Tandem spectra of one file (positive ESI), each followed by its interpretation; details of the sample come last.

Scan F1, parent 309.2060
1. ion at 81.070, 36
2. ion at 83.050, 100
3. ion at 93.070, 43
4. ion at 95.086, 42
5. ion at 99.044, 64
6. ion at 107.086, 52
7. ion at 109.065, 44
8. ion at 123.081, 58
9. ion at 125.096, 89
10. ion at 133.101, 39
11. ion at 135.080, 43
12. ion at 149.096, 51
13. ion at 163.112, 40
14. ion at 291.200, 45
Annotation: Peaks explained: 125.096 C8H13O+, 99.044 C5H7O2+, 83.050 C5H7O+. The ion is C18H29O4+. Retention 3.5 min.

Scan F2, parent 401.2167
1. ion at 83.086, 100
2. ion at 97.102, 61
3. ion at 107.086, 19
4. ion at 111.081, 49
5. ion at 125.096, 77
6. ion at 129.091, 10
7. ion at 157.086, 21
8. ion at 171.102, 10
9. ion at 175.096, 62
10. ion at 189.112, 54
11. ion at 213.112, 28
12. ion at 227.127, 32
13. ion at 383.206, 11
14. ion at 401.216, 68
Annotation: Fragment formulas: 175.096 C8H15O4+, 125.096 C8H13O+, 83.086 C6H11+. Ion formula probably C20H33O8+. Retention 3.8 min.

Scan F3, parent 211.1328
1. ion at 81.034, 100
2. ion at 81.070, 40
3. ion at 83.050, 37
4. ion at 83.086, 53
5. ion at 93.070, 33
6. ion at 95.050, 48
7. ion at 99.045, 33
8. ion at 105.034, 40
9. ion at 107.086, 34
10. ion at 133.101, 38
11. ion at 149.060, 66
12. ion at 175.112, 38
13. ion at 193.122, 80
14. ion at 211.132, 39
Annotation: Ion C12H19O3+, likely [M+H]+ of C12H18O3; structure open. Retention 4.1 min.

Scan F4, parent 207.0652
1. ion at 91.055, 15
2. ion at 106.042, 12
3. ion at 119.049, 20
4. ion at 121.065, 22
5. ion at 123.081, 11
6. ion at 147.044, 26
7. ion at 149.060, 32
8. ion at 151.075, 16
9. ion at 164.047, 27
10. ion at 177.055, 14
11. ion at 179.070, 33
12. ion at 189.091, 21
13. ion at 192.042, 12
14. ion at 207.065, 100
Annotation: Fragment formulas: 179.070 C10H11O3+, 149.060 C9H9O2+. The ion is C11H11O4+. Retention 3.9 min.

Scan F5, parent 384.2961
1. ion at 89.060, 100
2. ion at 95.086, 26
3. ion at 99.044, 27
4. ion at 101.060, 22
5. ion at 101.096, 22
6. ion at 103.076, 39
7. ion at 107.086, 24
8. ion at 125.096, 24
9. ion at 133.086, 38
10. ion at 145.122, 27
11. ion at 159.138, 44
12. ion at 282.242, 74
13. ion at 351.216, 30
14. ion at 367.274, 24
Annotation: The ion is C18H42NO7+. Retention 3.8 min.

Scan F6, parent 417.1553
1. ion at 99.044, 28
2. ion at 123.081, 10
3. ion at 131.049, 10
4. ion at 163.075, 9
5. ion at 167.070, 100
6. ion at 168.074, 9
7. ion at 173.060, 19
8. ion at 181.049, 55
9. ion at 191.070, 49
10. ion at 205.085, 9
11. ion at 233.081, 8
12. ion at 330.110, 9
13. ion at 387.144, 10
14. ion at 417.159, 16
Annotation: Assigned ions: 191.070 C11H11O3+, 181.049 C9H9O4+, 167.070 C9H11O3+. The ion is C22H25O8+. Retention 3.5 min.

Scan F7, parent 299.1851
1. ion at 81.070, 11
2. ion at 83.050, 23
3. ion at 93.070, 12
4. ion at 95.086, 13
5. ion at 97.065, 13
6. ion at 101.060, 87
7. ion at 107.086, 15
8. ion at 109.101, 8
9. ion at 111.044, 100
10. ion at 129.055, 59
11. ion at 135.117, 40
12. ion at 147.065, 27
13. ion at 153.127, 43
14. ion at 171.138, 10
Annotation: Fragments: 153.127 C10H17O+, 147.065 C6H11O4+, 135.117 C10H15+, 129.055 C6H9O3+, 111.044 C6H7O2+, 101.060 C5H9O2+. The ion is C16H27O5+. Retention 4.3 min.

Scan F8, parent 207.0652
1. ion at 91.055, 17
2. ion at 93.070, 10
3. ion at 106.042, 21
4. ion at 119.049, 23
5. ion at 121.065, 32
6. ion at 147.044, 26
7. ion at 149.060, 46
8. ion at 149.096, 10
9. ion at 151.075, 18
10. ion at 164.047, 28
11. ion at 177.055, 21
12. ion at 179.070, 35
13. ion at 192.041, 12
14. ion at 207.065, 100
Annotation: Main product ions: 179.070 C10H11O3+, 149.060 C9H9O2+, 121.065 C8H9O+. The ion is C11H11O4+. Retention 3.7 min.

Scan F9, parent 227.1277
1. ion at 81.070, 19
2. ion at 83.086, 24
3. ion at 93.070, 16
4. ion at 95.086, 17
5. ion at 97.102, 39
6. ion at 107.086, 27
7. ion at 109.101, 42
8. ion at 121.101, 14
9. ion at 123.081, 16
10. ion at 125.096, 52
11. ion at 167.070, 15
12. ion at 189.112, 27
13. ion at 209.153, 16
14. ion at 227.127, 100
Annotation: The ion is C12H19O4+. Possibly formed in the source. Retention 3.8 min.

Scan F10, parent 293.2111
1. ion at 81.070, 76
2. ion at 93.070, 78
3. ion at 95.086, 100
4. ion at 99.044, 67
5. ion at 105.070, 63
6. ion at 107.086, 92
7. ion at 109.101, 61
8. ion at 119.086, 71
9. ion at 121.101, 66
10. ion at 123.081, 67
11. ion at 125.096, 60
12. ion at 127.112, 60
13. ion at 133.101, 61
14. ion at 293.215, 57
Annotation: Fragments: 107.086 C8H11+, 95.086 C7H11+. The ion is C18H29O3+. Class: Fatty Acyls. Retention 3.9 min.

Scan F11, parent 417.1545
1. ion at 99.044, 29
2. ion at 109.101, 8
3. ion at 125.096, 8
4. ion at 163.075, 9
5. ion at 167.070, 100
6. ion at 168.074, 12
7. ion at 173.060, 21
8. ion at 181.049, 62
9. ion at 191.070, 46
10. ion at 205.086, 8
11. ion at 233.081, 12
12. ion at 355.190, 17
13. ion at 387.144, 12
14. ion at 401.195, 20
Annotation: Assigned ions: 191.070 C11H11O3+, 181.049 C9H9O4+, 167.070 C9H11O3+. The ion is C22H25O8+. Retention 3.6 min.

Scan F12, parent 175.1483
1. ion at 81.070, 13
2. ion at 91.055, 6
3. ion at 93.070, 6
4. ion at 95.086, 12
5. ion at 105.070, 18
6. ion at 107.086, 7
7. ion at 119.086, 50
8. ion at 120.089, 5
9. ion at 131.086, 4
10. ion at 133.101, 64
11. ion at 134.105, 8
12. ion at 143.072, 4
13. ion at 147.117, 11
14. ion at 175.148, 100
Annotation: Peaks explained: 133.101 C10H13+, 119.086 C9H11+, 105.070 C8H9+. The ion is C13H19+. Retention 3.5 min.

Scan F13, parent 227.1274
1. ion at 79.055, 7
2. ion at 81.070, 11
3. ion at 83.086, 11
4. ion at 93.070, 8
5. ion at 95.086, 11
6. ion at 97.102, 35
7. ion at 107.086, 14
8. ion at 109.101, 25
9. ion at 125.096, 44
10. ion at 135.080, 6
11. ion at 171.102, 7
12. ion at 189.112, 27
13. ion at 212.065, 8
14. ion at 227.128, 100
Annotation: Peaks explained: 189.112 C9H17O4+, 125.096 C8H13O+, 97.102 C7H13+. The ion is C12H19O4+. Possibly formed in the source. Retention 4.1 min.

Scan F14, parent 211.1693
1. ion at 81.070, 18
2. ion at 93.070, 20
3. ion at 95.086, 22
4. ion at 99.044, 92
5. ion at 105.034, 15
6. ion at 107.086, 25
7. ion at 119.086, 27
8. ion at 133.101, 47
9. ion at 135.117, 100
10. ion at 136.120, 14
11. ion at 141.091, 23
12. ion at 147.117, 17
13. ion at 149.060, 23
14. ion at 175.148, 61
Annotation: Peaks explained: 175.148 C13H19+, 135.117 C10H15+, 99.044 C5H7O2+. Ion C13H23O2+, likely [M+H]+ of C13H22O2; structure open. Retention 3.5 min.

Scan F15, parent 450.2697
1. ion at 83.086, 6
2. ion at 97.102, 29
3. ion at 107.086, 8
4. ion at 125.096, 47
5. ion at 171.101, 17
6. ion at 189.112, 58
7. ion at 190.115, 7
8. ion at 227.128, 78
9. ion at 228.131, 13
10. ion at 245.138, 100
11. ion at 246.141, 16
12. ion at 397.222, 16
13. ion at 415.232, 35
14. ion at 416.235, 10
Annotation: Peaks explained: 245.138 C12H21O5+, 227.128 C12H19O4+. Ion formula probably C21H40NO9+. Retention 4.0 min.

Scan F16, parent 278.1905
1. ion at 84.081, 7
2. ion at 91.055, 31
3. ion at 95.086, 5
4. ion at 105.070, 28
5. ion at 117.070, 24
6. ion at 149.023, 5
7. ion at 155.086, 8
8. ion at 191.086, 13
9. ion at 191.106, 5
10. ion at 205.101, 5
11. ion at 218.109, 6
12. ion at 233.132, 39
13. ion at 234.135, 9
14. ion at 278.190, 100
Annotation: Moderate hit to Amitriptyline, CN(C)CCC=C1c2ccccc2CCc2ccccc21; C20H23N as [M+H]+. The formula is firmer than the structure. Class: Dibenzocycloheptenes. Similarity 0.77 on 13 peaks. Retention 3.9 min.

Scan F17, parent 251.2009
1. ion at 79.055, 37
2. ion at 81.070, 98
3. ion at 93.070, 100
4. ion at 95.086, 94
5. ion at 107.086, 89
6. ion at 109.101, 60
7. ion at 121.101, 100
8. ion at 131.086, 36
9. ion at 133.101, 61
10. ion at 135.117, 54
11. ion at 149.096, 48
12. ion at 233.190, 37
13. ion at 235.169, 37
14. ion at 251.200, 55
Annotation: Assigned ions: 121.101 C9H13+, 93.070 C7H9+. The ion is C16H27O2+. Retention 4.1 min.

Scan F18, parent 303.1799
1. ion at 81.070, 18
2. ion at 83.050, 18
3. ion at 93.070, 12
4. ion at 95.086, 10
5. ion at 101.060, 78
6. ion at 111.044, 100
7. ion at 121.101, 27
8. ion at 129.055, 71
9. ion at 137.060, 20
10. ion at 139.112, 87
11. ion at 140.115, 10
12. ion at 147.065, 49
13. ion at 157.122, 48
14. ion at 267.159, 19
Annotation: Fragments: 139.112 C9H15O+, 111.044 C6H7O2+, 101.060 C5H9O2+. The ion is C15H27O6+. Retention 4.0 min.

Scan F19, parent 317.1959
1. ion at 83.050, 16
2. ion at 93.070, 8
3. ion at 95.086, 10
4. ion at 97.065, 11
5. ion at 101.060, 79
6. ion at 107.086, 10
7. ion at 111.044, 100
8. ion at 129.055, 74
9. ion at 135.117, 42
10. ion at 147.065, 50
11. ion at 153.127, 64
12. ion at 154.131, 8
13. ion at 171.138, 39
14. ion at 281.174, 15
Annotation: Fragments: 153.127 C10H17O+, 129.055 C6H9O3+, 111.044 C6H7O2+, 101.060 C5H9O2+. Ion C16H29O6+, likely [M+H]+ of C16H28O6; structure open. Retention 4.3 min.

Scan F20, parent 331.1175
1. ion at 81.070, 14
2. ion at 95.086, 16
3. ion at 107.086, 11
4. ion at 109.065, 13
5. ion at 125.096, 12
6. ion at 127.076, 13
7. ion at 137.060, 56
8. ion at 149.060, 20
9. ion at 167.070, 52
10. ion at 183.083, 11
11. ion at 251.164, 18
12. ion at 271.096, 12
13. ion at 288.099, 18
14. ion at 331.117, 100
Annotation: Peaks explained: 167.070 C9H11O3+, 149.060 C9H9O2+, 137.060 C8H9O2+, 109.065 C7H9O+, 95.086 C7H11+, 81.070 C6H9+. The ion is C18H19O6+. Retention 3.9 min.

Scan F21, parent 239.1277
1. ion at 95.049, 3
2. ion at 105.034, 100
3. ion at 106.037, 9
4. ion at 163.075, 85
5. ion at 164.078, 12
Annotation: Fragment formulas: 163.075 C10H11O2+, 105.034 C7H5O+. Ion C13H19O4+, likely [M+H]+ of C13H18O4; structure open. Class: Benzene and substituted derivatives. Retention 3.7 min.

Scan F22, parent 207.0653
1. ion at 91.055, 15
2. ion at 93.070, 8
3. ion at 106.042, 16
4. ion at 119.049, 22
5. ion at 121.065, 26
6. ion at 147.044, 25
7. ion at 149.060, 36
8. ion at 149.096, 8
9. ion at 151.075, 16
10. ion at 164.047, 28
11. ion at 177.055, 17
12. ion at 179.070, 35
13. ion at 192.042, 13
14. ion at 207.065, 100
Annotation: Main product ions: 179.070 C10H11O3+, 149.060 C9H9O2+. The ion is C11H11O4+. Retention 3.8 min.

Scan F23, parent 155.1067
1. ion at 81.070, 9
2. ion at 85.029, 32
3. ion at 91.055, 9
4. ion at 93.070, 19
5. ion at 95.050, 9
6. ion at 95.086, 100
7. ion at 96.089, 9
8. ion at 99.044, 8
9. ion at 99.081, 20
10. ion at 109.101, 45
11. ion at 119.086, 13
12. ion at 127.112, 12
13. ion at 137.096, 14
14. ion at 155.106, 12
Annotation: Main product ions: 137.096 C9H13O+, 109.101 C8H13+, 99.081 C6H11O+, 95.086 C7H11+, 93.070 C7H9+, 85.029 C4H5O2+. The ion is C9H15O2+. Retention 3.5 min.

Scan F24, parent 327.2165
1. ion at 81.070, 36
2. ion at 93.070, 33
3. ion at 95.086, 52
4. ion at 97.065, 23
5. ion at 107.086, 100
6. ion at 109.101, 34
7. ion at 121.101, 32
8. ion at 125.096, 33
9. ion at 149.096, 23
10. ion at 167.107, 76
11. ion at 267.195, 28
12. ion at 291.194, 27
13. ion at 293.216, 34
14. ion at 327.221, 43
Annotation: Fragment formulas: 167.107 C10H15O2+, 107.086 C8H11+, 95.086 C7H11+, 81.070 C6H9+. Ion C18H31O5+, likely [M+H]+ of C18H30O5; structure open. Retention 4.2 min.

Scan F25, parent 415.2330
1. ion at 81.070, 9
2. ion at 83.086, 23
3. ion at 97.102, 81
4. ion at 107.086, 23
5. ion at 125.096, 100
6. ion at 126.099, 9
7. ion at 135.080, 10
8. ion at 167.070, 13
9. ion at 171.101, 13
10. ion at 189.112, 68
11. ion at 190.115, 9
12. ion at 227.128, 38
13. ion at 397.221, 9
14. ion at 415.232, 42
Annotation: The ion is C21H35O8+. Retention 4.0 min.

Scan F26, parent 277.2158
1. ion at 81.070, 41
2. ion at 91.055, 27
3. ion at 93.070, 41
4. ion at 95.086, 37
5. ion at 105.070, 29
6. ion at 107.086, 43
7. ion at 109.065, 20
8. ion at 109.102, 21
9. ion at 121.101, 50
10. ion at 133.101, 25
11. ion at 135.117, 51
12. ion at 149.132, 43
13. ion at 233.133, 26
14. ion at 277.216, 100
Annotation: Assigned ions: 135.117 C10H15+, 121.101 C9H13+, 107.086 C8H11+. The ion is C18H29O2+. Class: Prenol lipids. Retention 4.1 min.

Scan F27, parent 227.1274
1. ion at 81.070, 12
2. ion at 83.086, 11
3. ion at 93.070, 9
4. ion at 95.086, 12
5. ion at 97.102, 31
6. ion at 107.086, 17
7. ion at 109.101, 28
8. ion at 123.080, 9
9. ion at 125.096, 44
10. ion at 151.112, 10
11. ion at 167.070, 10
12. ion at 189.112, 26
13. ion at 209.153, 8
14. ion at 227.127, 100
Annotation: Fragments: 125.096 C8H13O+, 97.102 C7H13+. The ion is C12H19O4+. Possibly formed in the source. Retention 4.0 min.

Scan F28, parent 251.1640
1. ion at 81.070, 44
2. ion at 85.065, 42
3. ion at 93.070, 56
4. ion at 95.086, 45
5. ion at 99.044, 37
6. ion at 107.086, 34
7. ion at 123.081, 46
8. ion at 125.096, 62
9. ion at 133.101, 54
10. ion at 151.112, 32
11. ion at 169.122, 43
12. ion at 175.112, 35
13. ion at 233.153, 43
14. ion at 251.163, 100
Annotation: Peaks explained: 125.096 C8H13O+, 93.070 C7H9+. Level 3: related to the [M+H-2H2O]+ ion of 5-hydroxyculmorin, CC1(C)C(O)CCC2(C)C3C(O)CC2(C)C(O)C31, with +O2 (+31.9898 Da). (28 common, 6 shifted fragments) That gives C15H23O3+. The link is tentative. Retention 3.7 min.

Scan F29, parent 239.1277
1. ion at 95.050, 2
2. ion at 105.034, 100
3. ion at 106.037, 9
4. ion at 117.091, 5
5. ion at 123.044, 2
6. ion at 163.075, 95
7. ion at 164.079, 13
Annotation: Fragments: 163.075 C10H11O2+, 105.034 C7H5O+. Ion C13H19O4+, likely [M+H]+ of C13H18O4; structure open. Class: Benzene and substituted derivatives. Retention 3.8 min.

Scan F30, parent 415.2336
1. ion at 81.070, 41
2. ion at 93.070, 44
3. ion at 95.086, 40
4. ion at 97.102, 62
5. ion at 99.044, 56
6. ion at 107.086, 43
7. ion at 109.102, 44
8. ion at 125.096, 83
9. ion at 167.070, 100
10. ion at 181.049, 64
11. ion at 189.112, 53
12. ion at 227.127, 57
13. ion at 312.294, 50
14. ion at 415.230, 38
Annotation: The ion is C21H35O8+. Possibly formed in the source. Retention 4.1 min.

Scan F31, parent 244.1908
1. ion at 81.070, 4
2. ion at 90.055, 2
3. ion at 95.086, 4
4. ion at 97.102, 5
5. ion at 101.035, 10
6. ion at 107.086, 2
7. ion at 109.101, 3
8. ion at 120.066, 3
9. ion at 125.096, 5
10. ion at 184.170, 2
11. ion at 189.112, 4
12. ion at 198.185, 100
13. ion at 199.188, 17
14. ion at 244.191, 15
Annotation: Main product ions: 198.185 C12H24NO+, 125.096 C8H13O+, 97.102 C7H13+. Ion C13H26NO3+, likely [M+H]+ of C13H25NO3; structure open. Retention 3.5 min.

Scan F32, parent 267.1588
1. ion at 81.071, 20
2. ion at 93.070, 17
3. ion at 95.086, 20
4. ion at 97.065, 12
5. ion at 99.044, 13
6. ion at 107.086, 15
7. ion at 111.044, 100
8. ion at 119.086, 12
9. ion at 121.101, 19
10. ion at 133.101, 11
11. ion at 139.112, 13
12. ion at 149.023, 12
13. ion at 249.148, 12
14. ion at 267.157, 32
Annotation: Fragment formulas: 111.044 C6H7O2+, 95.086 C7H11+. The ion is C15H23O4+. Retention 4.0 min.

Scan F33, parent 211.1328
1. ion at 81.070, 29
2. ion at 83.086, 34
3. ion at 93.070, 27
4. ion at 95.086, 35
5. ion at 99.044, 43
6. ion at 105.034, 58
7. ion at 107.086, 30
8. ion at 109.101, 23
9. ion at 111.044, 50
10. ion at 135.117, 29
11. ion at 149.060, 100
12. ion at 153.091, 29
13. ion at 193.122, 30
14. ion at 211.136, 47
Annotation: Assigned ions: 149.060 C9H9O2+, 111.044 C6H7O2+, 105.034 C7H5O+. The ion is C12H19O3+. Retention 4.2 min.

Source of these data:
Source given for the study: environmental samples
Instrument: Q-Exactive
Preparation in this study: Swabs of environmental surfaces, extracted and analysed by untargeted LC-MS/MS on a Q-Exactive.
Setting: human habitat
Material: environmental swab
Data set: MS Human Habitat Group 2
